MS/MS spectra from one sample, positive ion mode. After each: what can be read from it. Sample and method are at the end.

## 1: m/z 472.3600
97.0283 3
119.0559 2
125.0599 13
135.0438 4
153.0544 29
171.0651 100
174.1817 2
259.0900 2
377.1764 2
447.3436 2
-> Ion C26H50NO6+, likely [M+NH4]+ of C26H46O6; structure open. Confidence 0.90. tR 5.9 min.
Assigned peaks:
m/z 125.0599 C7H9O2+
m/z 153.0544 C8H9O3+
m/z 171.0651 C8H11O4+

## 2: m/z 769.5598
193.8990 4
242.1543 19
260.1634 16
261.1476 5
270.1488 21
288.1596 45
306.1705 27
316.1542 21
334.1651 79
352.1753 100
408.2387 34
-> Unassigned. tR 6.0 min.

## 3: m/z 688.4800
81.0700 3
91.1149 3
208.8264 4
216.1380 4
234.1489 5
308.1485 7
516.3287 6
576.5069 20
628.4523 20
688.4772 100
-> Unknown. tR 6.1 min.

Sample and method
Organism or sample type: Zea mays, Bacillus subtilis
Acquired on: Q-Exactive
Preparation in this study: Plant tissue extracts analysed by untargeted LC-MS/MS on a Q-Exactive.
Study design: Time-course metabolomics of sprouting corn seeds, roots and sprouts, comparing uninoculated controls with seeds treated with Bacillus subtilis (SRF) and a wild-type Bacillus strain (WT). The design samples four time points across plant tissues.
Time: time point T3
Material: root
Title: Corn Time Laps II
